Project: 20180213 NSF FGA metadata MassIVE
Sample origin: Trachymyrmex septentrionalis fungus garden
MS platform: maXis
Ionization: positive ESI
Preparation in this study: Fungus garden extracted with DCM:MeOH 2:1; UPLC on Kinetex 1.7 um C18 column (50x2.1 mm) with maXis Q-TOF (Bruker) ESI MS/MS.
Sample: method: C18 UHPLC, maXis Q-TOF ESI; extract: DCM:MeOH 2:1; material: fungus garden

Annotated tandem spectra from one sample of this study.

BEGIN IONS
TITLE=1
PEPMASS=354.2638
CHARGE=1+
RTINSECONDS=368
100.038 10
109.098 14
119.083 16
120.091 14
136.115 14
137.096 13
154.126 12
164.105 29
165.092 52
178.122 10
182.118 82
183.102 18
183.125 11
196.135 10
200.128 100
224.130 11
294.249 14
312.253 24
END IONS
Composition C20H36NO4+; not identified further. Estimated probability 0.98.
Peak formulas, by exact mass: 100.038 = C4H6NO2+; 137.096 = C9H13O+; 164.105 = C10H14NO+ (loss of C10H22O3); 165.092 = C10H13O2+ (loss of C10H23NO2); 178.122 = C11H16NO+ (loss of C9H20O3); 182.118 = C10H16NO2+ (loss of C10H20O2); 183.102 = C10H15O3+ (loss of C10H21NO); 200.128 = C10H18NO3+ (loss of C10H18O); 312.253 = C18H34NO3+ (loss of C2H2O)

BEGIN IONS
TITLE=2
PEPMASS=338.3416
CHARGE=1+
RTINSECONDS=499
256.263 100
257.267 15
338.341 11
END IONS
C22H44NO+; most likely C22H43NO as [M+H]+. No structure assigned. Likely class: Fatty Acyls. Estimated probability 0.99.
Peak formulas, by exact mass: 256.263 = C16H34NO+ (loss of C6H10); 338.341 = precursor
Candidates for C22H43NO [M+H]+, with the chance of each: N-cyclohexylhexadecanamide, CCCCCCCCCCCCCCCC(=O)NC1CCCCC1 (0.53); none of these (0.47)

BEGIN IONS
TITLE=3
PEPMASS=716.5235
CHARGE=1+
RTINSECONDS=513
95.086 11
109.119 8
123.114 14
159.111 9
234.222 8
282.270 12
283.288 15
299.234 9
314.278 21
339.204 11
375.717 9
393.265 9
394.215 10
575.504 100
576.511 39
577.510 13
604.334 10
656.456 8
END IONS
[M+H]+ of PE 34:2, C39H74NO8P (rule-based lipid annotation). Only the total of carbons and double bonds is known.
Peak formulas, by exact mass: 95.086 = C7H11+; 234.222 = C16H28N+; 575.504 = C37H67O4+ (loss of C2H8NO4P); 576.511 = C33H71NO4P+ (loss of C6H4O4)

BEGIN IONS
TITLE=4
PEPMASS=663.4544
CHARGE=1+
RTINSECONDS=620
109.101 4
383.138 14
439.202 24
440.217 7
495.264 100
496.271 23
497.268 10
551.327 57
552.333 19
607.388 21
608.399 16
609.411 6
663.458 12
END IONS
Level 3: C42H63O4P | [M+H]+ | Tris(2,4-di-tert-butylphenyl)phosphate or isomer | CC(C)(C)c1ccc(OP(=O)(Oc2ccc(C(C)(C)C)cc2C(C)(C)C)Oc2ccc(C(C)(C)C)cc2C(C)(C)C)c(C(C)(C)C)c1.
Peak formulas, by exact mass: 383.138 = C22H24O4P+; 439.202 = C26H32O4P+; 495.264 = C30H40O4P+ (loss of C12H24); 551.327 = C34H48O4P+ (loss of C8H16); 607.388 = C38H56O4P+ (loss of C4H8); 663.458 = precursor

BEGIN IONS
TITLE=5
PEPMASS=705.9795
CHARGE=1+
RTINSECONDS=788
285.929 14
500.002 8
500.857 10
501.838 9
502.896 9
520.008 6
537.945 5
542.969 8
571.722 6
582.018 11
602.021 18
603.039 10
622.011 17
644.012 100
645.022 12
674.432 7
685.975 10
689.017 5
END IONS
Best formula C19H22FNO20S2 as [M+K]+; not identified further.
Peak formulas, by exact mass: 602.021 = C17H22FKNO17S+ (loss of C2O3S); 685.975 = C19H21KNO20S2+ (loss of HF)
